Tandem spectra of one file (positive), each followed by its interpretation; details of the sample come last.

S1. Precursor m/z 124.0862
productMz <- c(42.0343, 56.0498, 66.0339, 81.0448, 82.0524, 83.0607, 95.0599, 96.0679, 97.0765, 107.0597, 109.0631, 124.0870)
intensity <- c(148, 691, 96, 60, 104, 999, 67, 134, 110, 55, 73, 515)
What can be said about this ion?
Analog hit: 2,3,5-Trimethylpyrazine | Cc1cnc(C)c(C)n1 | [M+H]+ | delta +0.9952 | +N -CH. (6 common, 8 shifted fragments) Ion C6H10N3+, neutral C6H9N3. The formula is firmer than the structure.
Peak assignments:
- m/z 42.0343 C2H4N+ (C4H6N2 lost)
- m/z 56.0498 C3H6N+ (C3H4N2 lost)
- m/z 66.0339 C4H4N+ (C2H6N2 lost)
- m/z 81.0448 C4H5N2+ (C2H5N lost)
- m/z 83.0607 C4H7N2+ (C2H3N lost)
- m/z 95.0599 C5H7N2+ (CH3N lost)
- m/z 97.0765 C5H9N2+ (HCN lost)
- m/z 107.0597 C6H7N2+ (NH3 lost)
- m/z 124.0870 C6H10N3+ precursor

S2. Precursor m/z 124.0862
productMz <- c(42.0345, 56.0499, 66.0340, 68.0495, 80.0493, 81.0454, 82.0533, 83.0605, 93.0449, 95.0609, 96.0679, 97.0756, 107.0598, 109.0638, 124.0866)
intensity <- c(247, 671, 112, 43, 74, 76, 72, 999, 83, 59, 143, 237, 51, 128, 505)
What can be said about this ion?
Composition C6H10N3+; not identified further. Confidence 1.00.
Peak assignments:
- m/z 42.0345 C2H4N+ (C4H6N2 lost)
- m/z 56.0499 C3H6N+ (C3H4N2 lost)
- m/z 66.0340 C4H4N+ (C2H6N2 lost)
- m/z 68.0495 C4H6N+ (C2H4N2 lost)
- m/z 80.0493 C5H6N+ (CH4N2 lost)
- m/z 81.0454 C4H5N2+ (C2H5N lost)
- m/z 83.0605 C4H7N2+ (C2H3N lost)
- m/z 93.0449 C5H5N2+ (CH5N lost)
- m/z 95.0609 C5H7N2+ (CH3N lost)
- m/z 97.0756 C5H9N2+ (HCN lost)
- m/z 107.0598 C6H7N2+ (NH3 lost)
- m/z 124.0866 C6H10N3+ precursor

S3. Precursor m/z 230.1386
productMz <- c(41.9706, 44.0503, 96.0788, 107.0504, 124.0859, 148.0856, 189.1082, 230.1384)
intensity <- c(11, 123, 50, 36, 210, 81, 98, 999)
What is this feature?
Composition C12H16N5+; not identified further. Confidence 1.00.
Peak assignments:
- m/z 44.0503 C2H6N+
- m/z 124.0859 C6H10N3+
- m/z 148.0856 C8H10N3+ (C4H6N2 lost)
- m/z 230.1384 C12H16N5+ precursor

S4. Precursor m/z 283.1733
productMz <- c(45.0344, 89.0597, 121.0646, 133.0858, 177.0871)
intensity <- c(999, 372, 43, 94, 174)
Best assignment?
[M+H]+ of C12H26O7: Hexaethylene glycol, OCCOCCOCCOCCOCCOCCO. Likely class: Organooxygen compounds. Confidence 0.96.
Peak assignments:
- m/z 45.0344 C2H5O+
- m/z 89.0597 C4H9O2+
- m/z 121.0646 C8H9O+
- m/z 133.0858 C6H13O3+
Chance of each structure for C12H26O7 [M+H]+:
- Hexaethylene glycol, OCCOCCOCCOCCOCCOCCO: 0.96
- something else: 0.04

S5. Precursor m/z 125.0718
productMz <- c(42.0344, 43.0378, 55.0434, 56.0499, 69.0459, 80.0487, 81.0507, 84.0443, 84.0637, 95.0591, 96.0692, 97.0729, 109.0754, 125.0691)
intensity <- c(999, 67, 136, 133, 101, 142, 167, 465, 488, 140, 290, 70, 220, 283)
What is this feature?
Composition C6H9N2O+; not identified further. Confidence 0.91.
Peak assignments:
- m/z 42.0344 C2H4N+ (C4H5NO lost)
- m/z 56.0499 C3H6N+ (C3H3NO lost)
- m/z 69.0459 C3H5N2+ (C3H4O lost)
- m/z 80.0487 C5H6N+ (CH3NO lost)
- m/z 84.0443 C4H6NO+ (C2H3N lost)
- m/z 95.0591 C5H7N2+ (CH2O lost)

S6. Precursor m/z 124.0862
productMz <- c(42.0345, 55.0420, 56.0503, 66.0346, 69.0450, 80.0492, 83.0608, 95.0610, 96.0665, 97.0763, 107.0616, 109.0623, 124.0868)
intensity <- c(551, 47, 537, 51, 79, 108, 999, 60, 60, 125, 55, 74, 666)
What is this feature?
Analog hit: 2,3,5-Trimethylpyrazine | Cc1cnc(C)c(C)n1 | [M+H]+ | delta +0.9952 | +N -CH. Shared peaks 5, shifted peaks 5. That gives C6H9N3 ([M+H]+). The link is tentative. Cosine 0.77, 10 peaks.
Peak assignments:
- m/z 42.0345 C2H4N+ (C4H6N2 lost)
- m/z 56.0503 C3H6N+ (C3H4N2 lost)
- m/z 66.0346 C4H4N+ (C2H6N2 lost)
- m/z 80.0492 C5H6N+ (CH4N2 lost)
- m/z 83.0608 C4H7N2+ (C2H3N lost)
- m/z 95.0610 C5H7N2+ (CH3N lost)
- m/z 97.0763 C5H9N2+ (HCN lost)
- m/z 107.0616 C6H7N2+ (NH3 lost)
- m/z 124.0868 C6H10N3+ precursor

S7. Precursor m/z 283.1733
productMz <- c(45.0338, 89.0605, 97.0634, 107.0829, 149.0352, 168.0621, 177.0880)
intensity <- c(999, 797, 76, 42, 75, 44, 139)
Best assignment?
[M+H]+ of C12H26O7: Hexaethylene glycol, OCCOCCOCCOCCOCCOCCO. Likely class: Organooxygen compounds. Confidence 0.94.
Peak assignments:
- m/z 45.0338 C2H5O+
- m/z 89.0605 C4H9O2+
- m/z 97.0634 C6H9O+
Chance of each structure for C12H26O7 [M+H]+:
- Hexaethylene glycol, OCCOCCOCCOCCOCCOCCO: 0.94
- something else: 0.06

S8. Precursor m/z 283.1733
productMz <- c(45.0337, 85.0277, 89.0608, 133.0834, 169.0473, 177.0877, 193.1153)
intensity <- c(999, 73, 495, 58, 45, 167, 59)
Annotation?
[M+H]+ of C12H26O7: Hexaethylene glycol, OCCOCCOCCOCCOCCOCCO. Likely class: Organooxygen compounds. Confidence 0.95.
Peak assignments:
- m/z 45.0337 C2H5O+
- m/z 85.0277 C4H5O2+
- m/z 89.0608 C4H9O2+
Chance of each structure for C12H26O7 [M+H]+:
- Hexaethylene glycol, OCCOCCOCCOCCOCCOCCO: 0.95
- something else: 0.05

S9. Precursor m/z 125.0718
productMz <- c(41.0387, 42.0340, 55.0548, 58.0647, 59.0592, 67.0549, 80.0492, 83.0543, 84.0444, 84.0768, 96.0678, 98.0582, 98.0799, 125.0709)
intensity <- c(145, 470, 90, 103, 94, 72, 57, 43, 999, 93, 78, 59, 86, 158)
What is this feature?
Best ion formula, uncertain: C6H9N2O+. Confidence 0.88.
Peak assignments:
- m/z 41.0387 C3H5+ (C3H4N2O lost)
- m/z 42.0340 C2H4N+ (C4H5NO lost)
- m/z 55.0548 C4H7+ (C2H2N2O lost)
- m/z 58.0647 C3H8N+ (C3HNO lost)
- m/z 59.0592 C2H7N2+ (C4H2O lost)
- m/z 67.0549 C5H7+ (CH2N2O lost)
- m/z 80.0492 C5H6N+ (CH3NO lost)
- m/z 84.0444 C4H6NO+ (C2H3N lost)
- m/z 125.0709 C6H9N2O+ precursor

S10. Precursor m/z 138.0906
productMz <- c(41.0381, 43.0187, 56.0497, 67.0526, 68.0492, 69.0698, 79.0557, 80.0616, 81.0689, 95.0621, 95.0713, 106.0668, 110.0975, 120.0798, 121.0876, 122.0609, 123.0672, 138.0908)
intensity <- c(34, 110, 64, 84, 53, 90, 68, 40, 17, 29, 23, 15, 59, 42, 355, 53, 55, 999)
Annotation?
Composition C8H12NO+; not identified further. Likely class: Pyridines and derivatives. Confidence 0.99.
Peak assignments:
- m/z 41.0381 C3H5+ (C5H7NO lost)
- m/z 43.0187 C2H3O+ (C6H9N lost)
- m/z 56.0497 C3H6N+ (C5H6O lost)
- m/z 67.0526 C5H7+ (C3H5NO lost)
- m/z 68.0492 C4H6N+ (C4H6O lost)
- m/z 69.0698 C5H9+ (C3H3NO lost)
- m/z 79.0557 C6H7+ (C2H5NO lost)
- m/z 81.0689 C6H9+ (C2H3NO lost)
- m/z 110.0975 C7H12N+ (CO lost)
- m/z 120.0798 C8H10N+ (H2O lost)
- m/z 122.0609 C7H8NO+ (CH4 lost)
- m/z 138.0908 C8H12NO+ precursor
Chance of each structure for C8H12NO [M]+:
- 1-hydroxy-3,4,5-trimethylpyridin-1-ium, Cc1c[n+](O)cc(C)c1C: 0.25
- 1-hydroxy-2,4,6-trimethylpyridin-1-ium, Cc1cc(C)[n+](O)c(C)c1: 0.19
- 1-hydroxy-2,3,6-trimethylpyridin-1-ium, Cc1ccc(C)[n+](O)c1C: 0.08
- 1-hydroxy-2,4,5-trimethylpyridin-1-ium, Cc1cc(C)[n+](O)cc1C: 0.08
- 1-hydroxy-2,3,4-trimethylpyridin-1-ium, Cc1cc[n+](O)c(C)c1C: 0.07
- something else: 0.33

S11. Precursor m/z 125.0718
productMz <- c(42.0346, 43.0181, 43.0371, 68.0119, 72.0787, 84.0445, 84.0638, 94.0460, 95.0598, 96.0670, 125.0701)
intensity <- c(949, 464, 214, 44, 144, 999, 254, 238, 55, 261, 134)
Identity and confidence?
Composition C6H9N2O+; not identified further. Confidence 0.91.
Peak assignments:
- m/z 42.0346 C2H4N+ (C4H5NO lost)
- m/z 43.0181 C2H3O+ (C4H6N2 lost)
- m/z 68.0119 C3H2NO+ (C3H7N lost)
- m/z 84.0445 C4H6NO+ (C2H3N lost)
- m/z 95.0598 C5H7N2+ (CH2O lost)
- m/z 125.0701 C6H9N2O+ precursor

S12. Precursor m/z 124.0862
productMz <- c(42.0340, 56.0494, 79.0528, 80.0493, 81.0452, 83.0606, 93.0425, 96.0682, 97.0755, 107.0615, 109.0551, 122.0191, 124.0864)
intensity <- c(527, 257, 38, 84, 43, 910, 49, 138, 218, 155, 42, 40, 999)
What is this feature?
Composition C6H10N3+; not identified further. Confidence 1.00.
Peak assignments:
- m/z 42.0340 C2H4N+ (C4H6N2 lost)
- m/z 56.0494 C3H6N+ (C3H4N2 lost)
- m/z 80.0493 C5H6N+ (CH4N2 lost)
- m/z 81.0452 C4H5N2+ (C2H5N lost)
- m/z 83.0606 C4H7N2+ (C2H3N lost)
- m/z 97.0755 C5H9N2+ (HCN lost)
- m/z 107.0615 C6H7N2+ (NH3 lost)
- m/z 124.0864 C6H10N3+ precursor

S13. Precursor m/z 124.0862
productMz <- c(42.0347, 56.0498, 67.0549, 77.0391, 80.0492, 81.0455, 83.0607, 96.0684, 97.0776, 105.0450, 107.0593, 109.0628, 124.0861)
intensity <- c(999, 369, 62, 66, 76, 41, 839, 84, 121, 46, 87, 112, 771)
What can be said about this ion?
Level 3: related to the [M+H]+ ion of 2,3,5-Trimethylpyrazine, Cc1cnc(C)c(C)n1, with +N -CH (+0.9952 Da). (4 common, 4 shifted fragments) So [M+H]+ of C6H9N3. The formula is firmer than the structure. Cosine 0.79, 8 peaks.
Peak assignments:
- m/z 42.0347 C2H4N+ (C4H6N2 lost)
- m/z 56.0498 C3H6N+ (C3H4N2 lost)
- m/z 80.0492 C5H6N+ (CH4N2 lost)
- m/z 81.0455 C4H5N2+ (C2H5N lost)
- m/z 83.0607 C4H7N2+ (C2H3N lost)
- m/z 97.0776 C5H9N2+ (HCN lost)
- m/z 107.0593 C6H7N2+ (NH3 lost)
- m/z 124.0861 C6H10N3+ precursor

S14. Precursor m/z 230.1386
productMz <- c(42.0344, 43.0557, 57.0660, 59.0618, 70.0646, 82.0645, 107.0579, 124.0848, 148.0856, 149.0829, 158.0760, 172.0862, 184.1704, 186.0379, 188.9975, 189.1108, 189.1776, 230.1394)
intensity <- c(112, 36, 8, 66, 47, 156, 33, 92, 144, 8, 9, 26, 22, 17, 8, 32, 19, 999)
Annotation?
Composition C12H16N5+; not identified further. Likely class: Diazines. Confidence 0.94.
Peak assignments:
- m/z 42.0344 C2H4N+
- m/z 43.0557 C3H7+
- m/z 59.0618 C2H7N2+
- m/z 70.0646 C4H8N+
- m/z 82.0645 C5H8N+
- m/z 148.0856 C8H10N3+ (C4H6N2 lost)
- m/z 149.0829 C7H9N4+ (C5H7N lost)
- m/z 172.0862 C10H10N3+ (C2H6N2 lost)
- m/z 230.1394 C12H16N5+ precursor

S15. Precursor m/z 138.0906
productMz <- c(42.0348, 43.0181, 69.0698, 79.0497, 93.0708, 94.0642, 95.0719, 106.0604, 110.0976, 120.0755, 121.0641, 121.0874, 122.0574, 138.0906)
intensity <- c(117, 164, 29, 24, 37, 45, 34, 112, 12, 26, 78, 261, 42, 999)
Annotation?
C8H12NO+; most likely C8H11NO as [M+H]+. No structure assigned. Confidence 0.86.
Peak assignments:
- m/z 42.0348 C2H4N+ (C6H8O lost)
- m/z 43.0181 C2H3O+ (C6H9N lost)
- m/z 69.0698 C5H9+ (C3H3NO lost)
- m/z 93.0708 C7H9+ (CH3NO lost)
- m/z 94.0642 C6H8N+ (C2H4O lost)
- m/z 110.0976 C7H12N+ (CO lost)
- m/z 121.0641 C8H9O+ (NH3 lost)
- m/z 138.0906 C8H12NO+ precursor
Chance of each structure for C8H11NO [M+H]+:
- CC1=CC=C(C=NO)CC1: 0.16
- N-[(2E)-octa-2,4,5,6-tetraen-3-yl]hydroxylamine, CC=C=C=CC(=CC)NO: 0.04
- 4-ethyl-2-methyl-1-oxidopyridin-1-ium, CCc1cc[n+]([O-])c(C)c1: 0.04
- something else: 0.76

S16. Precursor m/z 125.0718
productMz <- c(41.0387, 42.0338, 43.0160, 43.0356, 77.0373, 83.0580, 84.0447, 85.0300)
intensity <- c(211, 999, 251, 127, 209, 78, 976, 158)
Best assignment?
Composition C6H9N2O+; not identified further. Confidence 0.91.
Peak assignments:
- m/z 41.0387 C3H5+ (C3H4N2O lost)
- m/z 42.0338 C2H4N+ (C4H5NO lost)
- m/z 84.0447 C4H6NO+ (C2H3N lost)

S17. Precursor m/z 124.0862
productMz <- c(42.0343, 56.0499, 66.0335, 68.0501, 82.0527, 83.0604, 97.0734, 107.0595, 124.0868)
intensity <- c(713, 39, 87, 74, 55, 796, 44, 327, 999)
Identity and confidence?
Composition C6H10N3+; not identified further. Confidence 1.00.
Peak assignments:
- m/z 42.0343 C2H4N+ (C4H6N2 lost)
- m/z 56.0499 C3H6N+ (C3H4N2 lost)
- m/z 66.0335 C4H4N+ (C2H6N2 lost)
- m/z 68.0501 C4H6N+ (C2H4N2 lost)
- m/z 83.0604 C4H7N2+ (C2H3N lost)
- m/z 107.0595 C6H7N2+ (NH3 lost)
- m/z 124.0868 C6H10N3+ precursor

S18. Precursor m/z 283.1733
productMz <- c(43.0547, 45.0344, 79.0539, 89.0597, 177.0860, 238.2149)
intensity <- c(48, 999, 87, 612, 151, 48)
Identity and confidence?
[M+H]+ of C12H26O7: Hexaethylene glycol, OCCOCCOCCOCCOCCOCCO. Likely class: Organooxygen compounds. Confidence 0.95.
Peak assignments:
- m/z 43.0547 C3H7+
- m/z 45.0344 C2H5O+
- m/z 79.0539 C6H7+
- m/z 89.0597 C4H9O2+
Chance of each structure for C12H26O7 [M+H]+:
- Hexaethylene glycol, OCCOCCOCCOCCOCCOCCO: 0.95
- something else: 0.05

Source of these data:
Sample origin: Homo sapiens
Acquired on: 6545 Q-TOF LC/MS
Study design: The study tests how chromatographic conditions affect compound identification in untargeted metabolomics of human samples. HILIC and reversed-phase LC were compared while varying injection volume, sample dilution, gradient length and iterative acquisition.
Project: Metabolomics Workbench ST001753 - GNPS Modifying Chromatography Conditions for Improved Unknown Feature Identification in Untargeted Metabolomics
Keywords: GNPS
